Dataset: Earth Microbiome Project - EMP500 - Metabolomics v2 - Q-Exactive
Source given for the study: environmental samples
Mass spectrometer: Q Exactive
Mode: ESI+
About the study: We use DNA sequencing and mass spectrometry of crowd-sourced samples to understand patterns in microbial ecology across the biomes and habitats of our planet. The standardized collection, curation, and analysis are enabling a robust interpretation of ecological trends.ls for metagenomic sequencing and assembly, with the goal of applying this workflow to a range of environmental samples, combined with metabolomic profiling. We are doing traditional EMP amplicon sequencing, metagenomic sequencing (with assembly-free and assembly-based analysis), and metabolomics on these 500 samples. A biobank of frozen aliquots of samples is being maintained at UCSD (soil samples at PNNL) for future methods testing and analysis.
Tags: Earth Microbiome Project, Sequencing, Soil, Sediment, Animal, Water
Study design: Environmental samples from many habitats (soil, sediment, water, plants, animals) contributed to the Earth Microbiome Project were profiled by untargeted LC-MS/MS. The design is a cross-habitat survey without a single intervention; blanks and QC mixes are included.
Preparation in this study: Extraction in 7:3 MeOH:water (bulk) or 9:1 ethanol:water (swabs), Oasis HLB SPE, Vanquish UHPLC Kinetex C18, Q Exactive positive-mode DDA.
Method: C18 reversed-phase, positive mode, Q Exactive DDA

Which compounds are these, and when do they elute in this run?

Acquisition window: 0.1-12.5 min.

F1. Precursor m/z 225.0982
59.0496 4 C3H7O+
61.0289 3
70.0652 4 C4H8N+
71.0494 10 C4H7O+
86.0965 3
137.0458 91 C5H5N4O+
175.0609 6 C8H7N4O+
193.0719 100 C8H9N4O2+
225.0986 76 C9H13N4O3+ (precursor)
F2. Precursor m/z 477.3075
66.0220 4
72.0810 100 C4H10N+
80.9281 5
86.0964 74 C5H12N+
120.0809 8 C8H10N+
166.0863 14 C9H12NO2+
171.1492 7 C9H19N2O+
185.1651 66 C10H21N2O+
194.0475 5
195.0017 5
213.1594 51 C11H21N2O2+
265.1548 36 C14H21N2O3+
312.2271 7 C16H30N3O3+
464.2758 5
F3. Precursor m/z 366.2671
57.0702 9 C4H9+
67.0545 12 C5H7+
69.0702 10 C5H9+
70.0652 5 C4H8N+
81.0700 19 C6H9+
83.0857 12 C6H11+
95.0856 20 C7H11+
97.1011 10 C7H13+
105.9958 9 C2H4NO2S+
109.1012 17 C8H13+
123.1164 8 C9H15+
124.0062 74 C2H6NO3S+
137.1326 7 C10H17+
266.2841 7 C18H36N+
348.2567 100 C18H38NO3S+
F4. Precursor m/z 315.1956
81.0698 7 C6H9+
91.0541 7 C7H7+
93.0700 9 C7H9+
95.0855 13 C7H11+
105.0700 10 C8H9+
107.0857 13 C8H11+
109.1014 10 C8H13+
119.0857 7 C9H11+
121.1013 10 C9H13+
131.0855 14 C10H11+
133.1009 15 C10H13+
135.1166 5 C10H15+
159.1170 9 C12H15+
161.0961 7 C11H13O+
161.1331 5 C12H17+
173.1325 8 C13H17+
185.1326 6 C14H17+
241.1954 19
251.1786 11 C19H23+
269.1900 23 C19H25O+
297.1857 5 C20H25O2+
315.1959 100 C20H27O3+ (precursor)
F5. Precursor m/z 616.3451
57.0703 8 C4H9+
71.0859 6 C5H11+
81.0700 4 C6H9+
85.1013 7 C6H13+
86.0600 9 C4H8NO+
95.0857 6 C7H11+
97.0284 3
106.0647 4
110.0598 4
122.0600 14 C7H8NO+
134.0600 4
140.0704 15 C7H10NO2+
152.0709 15 C8H10NO2+
170.0811 8 C8H12NO3+
188.0917 24 C8H14NO4+
206.1021 4 C8H16NO5+
220.0367 9 C7H11NO5P+
286.0688 3
294.0728 5 C10H17NO7P+
313.2737 100 C19H37O3+
514.2913 8 C26H45NO7P+
532.3019 8 C26H47NO8P+
F6. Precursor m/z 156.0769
72.9374 8
74.0970 4
83.0603 6 C4H7N2+ (*Cc1c[nH]cn1)
90.9476 5
95.0604 9 C5H7N2+
110.0713 100 C5H8N3+ histidine immonium
113.9636 7
114.9651 4
131.9752 4
152.8035 3
156.0776 13 C6H10N3O2+ (precursor)
F7. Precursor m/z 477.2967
55.0546 3 C4H7+
57.0340 20 C3H5O+
57.0703 32 C4H9+
67.0546 8 C5H7+
69.0703 5 C5H9+
71.0858 25 C5H11+
81.0700 15 C6H9+
83.0857 8 C6H11+
85.1012 14 C6H13+
95.0855 18 C7H11+
97.1012 8 C7H13+
98.9841 42
109.1011 11 C8H13+
111.1166 4 C8H15+
123.1166 5 C9H15+
136.9998 79
155.0103 100
193.0262 12
211.0365 16
341.3048 61 C21H41O3+
477.2970 46 C22H47NaO7P+ (precursor)
F8. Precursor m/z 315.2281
57.0704 13 C4H9+
69.0702 5 C5H9+
70.0291 5 C3H4NO+
71.0858 8 C5H11+
81.0701 6 C6H9+
83.0858 17 C6H11+
87.0554 52 C3H7N2O+
87.0774 4
88.0394 56 C3H6NO2+
95.0855 27 C7H11+
97.1011 5 C7H13+
109.1013 30 C8H13+
116.0342 8 C4H6NO3+
123.1171 6 C9H15+
133.0607 100 C4H9N2O3+
165.1642 6 C12H21+
183.1745 5 C12H23O+
200.2011 8 C12H26NO+
298.2010 41 C16H28NO4+
315.2312 9 C16H31N2O4+ (precursor)
F9. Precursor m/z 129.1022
70.9421 3
72.0811 9 C4H10N+
84.0446 5 C4H6NO+
84.0809 100 C5H10N+
86.0060 3
97.0075 18
112.1123 18
120.0236 4
123.9655 3
129.1021 21 C6H13N2O+ (precursor)
F10. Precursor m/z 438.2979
57.0703 7 C4H9+
58.0656 36 C3H8N+
69.0702 3
71.0857 6 C5H11+
83.0856 5 C6H11+
85.1013 5 C6H13+
95.0857 4
109.0047 4 C2H6O3P+
126.0313 8 C2H9NO3P+
142.0266 8 C2H9NO4P+
164.0468 13 C5H11NO3P+
165.0311 12 C5H10O4P+
182.0575 100 C5H13NO4P+
266.2847 8 C18H36N+
313.2737 38 C19H37O3+
420.2862 23 C21H43NO5P+
432.3699 3
F11. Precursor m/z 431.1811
55.0547 8 C4H7+
70.0653 11 C4H8N+
72.0810 19 C4H10N+
89.1074 3
98.0600 72 C5H8NO+
115.0866 100 C5H11N2O+
127.0867 3
163.0391 7 C9H7O3+
193.0499 5 C10H9O4+
233.1055 4
234.1125 6 C13H16NO3+
249.1234 5 C13H17N2O3+
250.1310 32 C13H18N2O3+•
414.1566 3
431.1801 27 C22H27N2O7+ (precursor)
F12. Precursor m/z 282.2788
55.0547 11 C4H7+
57.0703 21 C4H9+
67.0546 18 C5H7+
69.0702 32 C5H9+
71.0858 12 C5H11+
81.0700 24 C6H9+
83.0856 31 C6H11+
93.0700 11 C7H9+
95.0855 27 C7H11+
97.0646 10 C6H9O+
97.1013 30 C7H13+
107.0853 14 C8H11+
109.1011 14 C8H13+
111.1167 11 C8H15+
114.0909 9 C6H12NO+
121.1013 13 C9H13+
135.1167 17 C10H15+
149.1325 11 C11H17+
247.2418 17 C18H31+
264.2685 37 C18H34N+
265.2526 10 C18H33O+
282.2790 100 C18H36NO+ (precursor)
F13. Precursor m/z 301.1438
62.9911 3
70.0650 3
85.0651 3
86.0965 8
121.0651 6 C8H9O+
123.0439 4
137.0597 3
145.0649 6 C10H9O+
147.0801 15 C10H11O+
149.0598 100 C9H9O2+
150.8501 3
173.0963 36 C12H13O+
191.1058 22 C12H15O2+
255.0756 3
255.1024 13 C16H15O3+
283.1319 5 C18H19O3+
301.1445 5 C18H21O4+ (precursor)
F14. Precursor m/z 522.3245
81.0700 16 C6H9+
95.0858 14 C7H11+
97.1011 21 C7H13+
105.0699 14 C8H9+
109.1016 14 C8H13+
119.0855 14 C9H11+
126.0222 64 C2H8NO3S+
131.0855 14 C10H11+
145.1013 52 C11H13+
147.1169 20 C11H15+
157.1014 18 C12H13+
159.1172 28 C12H15+
171.1174 14 C13H15+
173.1328 14 C13H17+
199.1483 17 C15H19+
213.1644 15 C16H21+
241.1958 17 C18H25+
250.1094 13
253.1952 20 C19H25+
255.2106 13 C19H27+
379.3005 59 C27H39O+
504.3144 100 C29H46NO4S+
F15. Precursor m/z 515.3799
56.0500 4 C3H6N+
73.0764 8 C3H9N2+
74.0603 4 C3H8NO+
86.0965 57 C5H12N+
101.0710 100 C4H9N2O+
143.0819 4
203.1393 30 C9H19N2O3+
211.1439 14 C11H19N2O2+
277.2285 6
295.2379 14 C17H31N2O2+
313.2488 40 C17H33N2O3+
380.3273 3
426.3329 6 C23H44N3O4+
497.3714 4
498.3508 9
515.3763 14 C26H51N4O6+ (precursor)
F16. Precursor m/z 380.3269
81.0449 29 C4H5N2+
95.0601 10 C5H7N2+
107.0603 9 C6H7N2+
124.0869 28 C6H10N3+
125.0710 27 C6H9N2O+
142.0975 37 C6H12N3O+
362.3166 100 C22H40N3O+
380.3275 45 C22H42N3O2+ (precursor)
F17. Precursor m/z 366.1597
99.0441 4
117.0546 6 C5H9O3+
182.0496 62 C6H8N5S+
194.0495 31 C7H8N5S+
250.1122 100 C11H16N5S+
366.1597 15 C16H24N5O3S+ (precursor)
F18. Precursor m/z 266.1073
51.0609 5
69.0702 66 C5H9+
121.0509 79 C5H5N4+
152.0565 20 C5H6N5O+
180.0338 100 C6H6N5S+
183.0208 9
198.0448 39 C6H8N5OS+
210.0441 16 C7H8N5OS+
234.0800 7 C10H12N5S+
248.0967 45 C11H14N5S+
251.0831 11 C10H13N5OS+•
266.1070 58 C11H16N5OS+ (precursor)
F19. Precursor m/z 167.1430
55.0548 18 C4H7+
57.0340 10 C3H5O+
67.0546 15 C5H7+
69.0702 51 C5H9+
71.0495 11 C4H7O+
79.0545 7 C6H7+
81.0701 29 C6H9+
83.0857 49 C6H11+
84.9598 44
85.0649 7 C5H9O+
93.0699 39 C7H9+
95.0856 27 C7H11+
97.0648 15 C6H9O+
97.1011 10 C7H13+
102.9703 9
107.0856 33 C8H11+
109.1013 21 C8H13+
111.0805 20 C7H11O+
121.1012 24 C9H13+
123.1168 11 C9H15+
149.1326 85 C11H17+
167.1430 100 C11H19O+ (precursor)
F20. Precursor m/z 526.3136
57.0704 13
60.0449 8
71.0859 12
81.0701 5
83.0856 5
85.1013 9
88.0394 57
95.0855 9 C7H11+
97.1014 5 C7H13+
98.9842 11 H4O4P+
106.0499 34 C3H8NO3+
109.1013 5 C8H13+
123.1164 4 C9H15+
155.0104 33 C3H8O5P+
173.0213 6 C3H10O6P+
227.2007 4
341.3052 100 C21H41O3+
354.3011 9 C21H40NO3+
421.2711 9 C21H42O6P+
F21. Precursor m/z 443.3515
69.0703 14 C5H9+
81.0701 20 C6H9+
83.0856 11 C6H11+
95.0854 26 C7H11+
105.0702 12 C8H9+
107.0854 17 C8H11+
109.1012 18 C8H13+
119.0857 11 C9H11+
121.1012 11 C9H13+
131.0849 9 C10H11+
133.1013 17 C10H13+
135.1168 11 C10H15+
145.1014 19 C11H13+
147.1168 14 C11H15+
159.1171 26 C12H15+
165.0911 27 C10H13O2+
173.1320 12 C13H17+
213.1645 10 C16H21+
227.1799 12 C17H23+
255.2099 11 C19H27+
425.3412 100 C29H45O2+
443.3547 24 C29H47O3+ (precursor)
F22. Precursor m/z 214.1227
108.0442 8 C6H6NO+
109.0524 11 C6H7NO+•
120.0808 3 C8H10N+
121.0886 6 C8H11N+•
123.0680 3 C7H9NO+•
161.0906 4
163.0372 2
170.0957 13 C12H12N+
179.1008 2
214.1226 100 C14H16NO+ (precursor)
F23. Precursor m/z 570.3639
72.0447 29 C3H6NO+
96.0443 14 C5H6NO+
126.0550 14 C6H8NO2+
144.0653 11 C6H10NO3+
162.0761 100 C6H12NO4+
355.2627 4
F24. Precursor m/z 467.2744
57.0339 3
58.0656 4
67.0545 4 C5H7+
69.0701 4 C5H9+
81.0700 9 C6H9+
83.0857 6 C6H11+
95.0854 10 C7H11+
98.9841 49 H4O4P+
109.1014 5 C8H13+
155.0103 100 C3H8O5P+
173.0210 17 C3H10O6P+
229.0473 12 C6H14O7P+

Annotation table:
F1 (225.0982): Ion C9H13N4O3+, likely [M+H]+ of C9H12N4O3; structure open. Class: Imidazopyrimidines. Observed at 0.5 min.
F2 (477.3075): Ion C25H41N4O5+, likely [M+H]+ of C25H40N4O5; structure open. Class: Polypeptides. Observed at 3.4 min.
Possible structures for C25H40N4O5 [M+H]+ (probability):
  CCC(C)C(N)C(=O)NC(C(=O)NC(C(=O)NC(Cc1ccccc1)C(=O)O)C(C)C)C(C)C (in silico): 19%
  CC(C)CC(N)C(=O)NC(C(=O)NC(C(=O)NC(Cc1ccccc1)C(=O)O)C(C)C)C(C)C (in silico): 3%
  something else: 78%
F3 (366.2671): Ion C18H40NO4S+, likely [M+H]+ of C18H39NO4S; structure open. Class: Organic sulfonic acids and derivatives. (p = 0.98). Observed at 6.1 min.
Possible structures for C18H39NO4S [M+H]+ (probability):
  2-amino-3-hydroxy-octadecane-1-sulfonate, CCCCCCCCCCCCCCCC(O)C(N)CS(=O)(=O)O: 49%
  something else: 51%
F4 (315.1956): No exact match. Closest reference: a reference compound, C=C1CCC2C(C)(C(=O)O)CCCC2(C)C1CCC(=CCO)CO ([M+H-H2O]+ 319.2268), shifted by -4.0313 (-H4). 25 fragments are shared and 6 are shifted. Ion formula C20H27O3+. The formula is firmer than the structure. Observed at 5.1 min.
F5 (616.3451): Ion C27H55NO12P+, likely [M+H]+ of C27H54NO12P; structure open. Class: Glycerophospholipids. Observed at 6.0 min.
F6 (156.0769): Best structure, with high confidence: histidine, NC(Cc1c[nH]cn1)C(=O)O (C6H9N3O2, [M+H]+). Class: Carboxylic acids and derivatives. Observed at 2.3 min.
Possible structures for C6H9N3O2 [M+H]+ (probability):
  histidine, NC(Cc1c[nH]cn1)C(=O)O: 90%
  something else: 10%
F7 (477.2967): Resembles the [M+Na]+ spectrum of LPA 18:0 (m/z 461.2639); the precursor differs by +CH4. 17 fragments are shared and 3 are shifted. Formula C22H47O7P, [M+Na]+. The link is tentative. Observed at 7.1 min.
F8 (315.2281): Ion C16H31N2O4+, likely [M+H]+ of C16H30N2O4; structure open. Class: Carboxylic acids and derivatives. Observed at 5.2 min.
F9 (129.1022): The ion is C6H13N2O+. Possibly formed in the source. (p = 0.99). Observed at 0.6 min.
F10 (438.2979): Ion C21H45NO6P+, likely [M+H]+ of C21H44NO6P; structure open. (p = 0.92). Observed at 6.2 min.
F11 (431.1811): Tentative composition C22H27N2O7+. (p = 0.59). Observed at 2.9 min.
F12 (282.2788): The ion is C18H36NO+. Class: Fatty Acyls. Observed at 6.4 min.
F13 (301.1438): The ion is C18H21O4+. Observed at 2.6 min.
F14 (522.3245): The ion is C29H48NO5S+. Class: Steroids and steroid derivatives. Observed at 4.7 min.
F15 (515.3799): Ion C26H51N4O6+, likely [M+H]+ of C26H50N4O6; structure open. Class: Polypeptides. (p = 1.00). Observed at 5.0 min.
Possible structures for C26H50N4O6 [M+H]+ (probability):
  CCCCCCCCCCC(O)CC(=O)NC(CCN)C(=O)NC(CC(C)C)C(=O)NC(C)C(=O)O (in silico): 7%
  CCCCCCCCCCC(O)CC(=O)NC(CCN)C(=O)NC(C(=O)NC(C)C(=O)O)C(C)CC (in silico): 5%
  something else: 88%
F16 (380.3269): Ion C22H42N3O2+, likely [M+H]+ of C22H41N3O2; structure open. Observed at 6.0 min.
Possible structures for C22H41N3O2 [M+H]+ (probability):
  CCCCCCCCCCCCCCCC(=O)NC(CO)Cc1cnc[nH]1 (in silico): 20%
  something else: 80%
F17 (366.1597): Ion C16H24N5O3S+, likely [M+H]+ of C16H23N5O3S; structure open. Class: Purine nucleosides. Observed at 4.5 min.
Possible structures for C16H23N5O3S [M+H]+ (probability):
  CSc1nc(NCC=C(C)C)c2ncn(C3CC(O)C(CO)O3)c2n1 (in silico): 19%
  something else: 81%
F18 (266.1073): Ion C11H16N5OS+, likely [M+H]+ of C11H15N5OS; structure open. Class: Imidazopyrimidines. (p = 0.94). Observed at 3.4 min.
Possible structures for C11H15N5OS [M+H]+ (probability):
  CC(C)=CCNc1nc(S(C)=O)nc2nc[nH]c12 (in silico): 21%
  something else: 79%
F19 (167.1430): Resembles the [M+H-H2O]+ spectrum of Citronellic acid (CC(C)=CCCC(C)CC(=O)O, m/z 153.1274); the precursor differs by +CH2. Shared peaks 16, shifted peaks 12. Ion formula C11H19O+. Suggests one more CH2 (methylated form or homolog). The scaffold is a hypothesis. Observed at 4.4 min.
F20 (526.3136): Tentative: LPS 18:0 (C24H48NO9P, [M+H]+). The spectrum gives chain length, not branching or attachment site. Class: lysophosphatidylserine. Observed at 6.8 min.
F21 (443.3515): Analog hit: 7alpha-Hydroxycholesterol | CC(C)CCCC(C)C1CCC2C3C(O)C=C4CC(O)CCC4(C)C3CCC12C | [M+H-H2O]+ | delta +58.0055 | +C2H2O2. 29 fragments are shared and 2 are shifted. Ion formula C29H47O3+. The scaffold is a hypothesis. Observed at 6.5 min.
F22 (214.1227): Ion C14H16NO+, likely [M+H]+ of C14H15NO; structure open. Class: Benzene and substituted derivatives. Observed at 5.3 min.
Possible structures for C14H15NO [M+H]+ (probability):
  4-(2,6-dimethylanilino)phenol, Cc1cccc(C)c1Nc1ccc(O)cc1: 24%
  4-(3,5-dimethylanilino)phenol, Cc1cc(C)cc(Nc2ccc(O)cc2)c1: 5%
  Cc1cccc(Nc2ccccc2O)c1C (in silico): 3%
  4-(2,3-dimethylanilino)phenol, Cc1cccc(Nc2ccc(O)cc2)c1C (in silico): 3%
  something else: 65%
F23 (570.3639): Ion C30H52NO9+, likely [M+H]+ of C30H51NO9; structure open. Class: Steroids and steroid derivatives. (p = 0.95). Observed at 3.9 min.
F24 (467.2744): The ion is C22H44O8P+. Class: Glycerophospholipids. Observed at 6.2 min.
